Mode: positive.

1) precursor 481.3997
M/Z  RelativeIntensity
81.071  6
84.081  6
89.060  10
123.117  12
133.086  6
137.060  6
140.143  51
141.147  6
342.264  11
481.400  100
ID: Ion C28H53N2O4+, likely [M+H]+ of C28H52N2O4; structure open. Class: Fatty Acyls. Eluted at 195 s.
Peaks:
  81.071: C6H9+
  84.081: C5H10N+
  123.117: C9H15+
  137.060: C8H9O2+
  140.143: C9H18N+
  342.264: C19H36NO4+
  481.400: C28H53N2O4+ (precursor)
Structure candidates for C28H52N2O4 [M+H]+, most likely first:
  Bis(2,2,6,6-tetramethyl-4-piperidyl)sebacate, CC1(C)CC(OC(=O)CCCCCCCCC(=O)OC2CC(C)(C)NC(C)(C)C2)CC(C)(C)N1 16%
  CC1(C)CC(OC(=O)C(CCCCCCCC(=O)O)C2CC(C)(C)NC(C)(C)C2)CC(C)(C)N1 4%
  bis(2,2,4,6-tetramethylpiperidin-4-yl) decanedioate, CC1CC(C)(OC(=O)CCCCCCCCC(=O)OC2(C)CC(C)NC(C)(C)C2)CC(C)(C)N1 3%
  bis(2,2,6,6-tetramethylpiperidin-3-yl) decanedioate, CC1(C)CCC(OC(=O)CCCCCCCCC(=O)OC2CCC(C)(C)NC2(C)C)C(C)(C)N1 3%
  not listed 74%

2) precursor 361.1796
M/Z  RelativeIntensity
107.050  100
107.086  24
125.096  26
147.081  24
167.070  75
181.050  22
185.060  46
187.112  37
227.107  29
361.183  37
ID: Ion formula probably C24H25O3+. This ion alone may not settle the call. Eluted at 197 s.
Peaks:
  107.050: C7H7O+
  107.086: C8H11+
  147.081: C10H11O+
  167.070: C9H11O3+
  185.060: C12H9O2+
  187.112: C13H15O+
  227.107: C15H15O2+
  361.183: C24H25O3+ (precursor)

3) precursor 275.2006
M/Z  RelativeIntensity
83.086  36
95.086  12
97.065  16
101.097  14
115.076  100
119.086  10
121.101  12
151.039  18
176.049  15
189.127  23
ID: Ion formula C18H27O2+; adduct and structure open. Eluted at 201 s.
Peaks:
  83.086: C6H11+
  95.086: C7H11+
  97.065: C6H9O+
  101.097: C6H13O+
  115.076: C6H11O2+
  119.086: C9H11+
  121.101: C9H13+
  189.127: C13H17O+

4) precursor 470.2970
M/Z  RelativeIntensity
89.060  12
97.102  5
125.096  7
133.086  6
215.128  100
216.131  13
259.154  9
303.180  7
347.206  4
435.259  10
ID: Ion C21H44NO10+, likely [M+NH4]+ of C21H40O10; structure open. Eluted at 202 s.
Peaks:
  89.060: C4H9O2+
  97.102: C7H13+
  215.128: C11H19O4+
  435.259: C21H39O9+
Structure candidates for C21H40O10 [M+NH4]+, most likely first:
  O=C(O)CCCCCCCC(=O)OCCOCCOCCOCCOCCOCCO (in silico) 19%
  not listed 81%

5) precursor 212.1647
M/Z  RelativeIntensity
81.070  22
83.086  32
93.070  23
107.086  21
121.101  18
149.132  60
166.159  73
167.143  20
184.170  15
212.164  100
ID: Ion formula C12H22NO2+; adduct and structure open. Eluted at 205 s.
Peaks:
  81.070: C6H9+
  83.086: C6H11+
  93.070: C7H9+
  107.086: C8H11+
  121.101: C9H13+
  149.132: C11H17+
  166.159: C11H20N+
  167.143: C11H19O+
  184.170: C11H22NO+
  212.164: C12H22NO2+ (precursor)

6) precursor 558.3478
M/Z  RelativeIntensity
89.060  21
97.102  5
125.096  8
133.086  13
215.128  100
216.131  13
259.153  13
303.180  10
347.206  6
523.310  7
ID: Ion C25H52NO12+, likely [M+NH4]+ of C25H48O12; structure open. Eluted at 207 s.
Peaks:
  89.060: C4H9O2+
  97.102: C7H13+
  215.128: C11H19O4+
  259.153: C13H23O5+
  303.180: C15H27O6+
  523.310: C25H47O11+
Structure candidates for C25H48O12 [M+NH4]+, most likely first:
  O=C(O)CCCCCCCC(=O)OCCOCCOCCOCCOCCOCCOCCOCCO (in silico) 9%
  O=C(CCCCCCCC(=O)OCCOCCOCCOCCO)OCCOCCOCCOCCO (in silico) 4%
  not listed 87%

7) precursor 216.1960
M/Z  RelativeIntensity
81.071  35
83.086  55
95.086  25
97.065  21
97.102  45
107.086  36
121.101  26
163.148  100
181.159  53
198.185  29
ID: Ion formula C12H26NO2+; adduct and structure open. Eluted at 208 s.
Peaks:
  81.071: C6H9+
  83.086: C6H11+
  95.086: C7H11+
  97.065: C6H9O+
  97.102: C7H13+
  107.086: C8H11+
  121.101: C9H13+
  163.148: C12H19+
  181.159: C12H21O+
  198.185: C12H24NO+

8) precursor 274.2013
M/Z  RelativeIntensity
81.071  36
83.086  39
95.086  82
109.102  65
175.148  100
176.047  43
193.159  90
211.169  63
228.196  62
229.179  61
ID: Ion formula C14H28NO4+; adduct and structure open. Eluted at 209 s.
Peaks:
  81.071: C6H9+
  83.086: C6H11+
  95.086: C7H11+
  109.102: C8H13+
  175.148: C13H19+
  193.159: C13H21O+
  211.169: C13H23O2+
  228.196: C13H26NO2+
  229.179: C13H25O3+

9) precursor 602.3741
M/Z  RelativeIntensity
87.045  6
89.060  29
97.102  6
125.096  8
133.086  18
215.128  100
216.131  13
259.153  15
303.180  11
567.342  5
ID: Ion C27H56NO13+, likely [M+NH4]+ of C27H52O13; structure open. Eluted at 209 s.
Peaks:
  87.045: C4H7O2+
  89.060: C4H9O2+
  97.102: C7H13+
  215.128: C11H19O4+
  259.153: C13H23O5+
  303.180: C15H27O6+
Structure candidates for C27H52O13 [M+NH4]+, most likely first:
  O=C(O)CCCCCCCC(=O)OCCOCCOCCOCCOCCOCCOCCOCCOCCO (in silico) 15%
  O=C(CCCCCCCC(=O)OCCOCCOCCOCCOCCO)OCCOCCOCCOCCO (in silico) 7%
  not listed 78%

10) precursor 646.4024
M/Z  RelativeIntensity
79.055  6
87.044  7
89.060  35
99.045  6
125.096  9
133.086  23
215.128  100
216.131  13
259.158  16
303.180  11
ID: Ion C29H60NO14+, likely [M+NH4]+ of C29H56O14; structure open. Eluted at 212 s.
Peaks:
  79.055: C6H7+
  87.044: C4H7O2+
  89.060: C4H9O2+
  99.045: C5H7O2+
  215.128: C11H19O4+
  259.158: C16H21NO2+•
  303.180: C15H27O6+
Structure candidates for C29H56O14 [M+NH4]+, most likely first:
  O=C(O)CCCCCCCC(=O)OCCOCCOCCOCCOCCOCCOCCOCCOCCOCCO (in silico) 16%
  not listed 84%

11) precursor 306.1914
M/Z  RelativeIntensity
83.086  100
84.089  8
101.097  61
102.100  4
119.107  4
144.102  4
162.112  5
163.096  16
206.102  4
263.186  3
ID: Ion formula C14H28NO6+; adduct and structure open. Eluted at 217 s.
Peaks:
  83.086: C6H11+
  101.097: C6H13O+
  162.112: C7H16NO3+
  163.096: C7H15O4+
  206.102: C8H16NO5+

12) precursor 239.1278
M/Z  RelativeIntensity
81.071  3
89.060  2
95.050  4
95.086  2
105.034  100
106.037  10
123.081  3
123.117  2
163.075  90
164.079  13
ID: Ion C13H19O4+, likely [M+H]+ of C13H18O4; structure open. Class: Benzene and substituted derivatives. Eluted at 217 s.
Peaks:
  105.034: C7H5O+
  163.075: C10H11O2+

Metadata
Listed for the study as a whole: Homo sapiens, environmental samples
Mass spectrometer: Orbitrap (Q-Exactive)
Study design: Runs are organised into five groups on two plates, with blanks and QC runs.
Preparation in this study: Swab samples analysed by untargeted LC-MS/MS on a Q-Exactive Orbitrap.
Material: swab
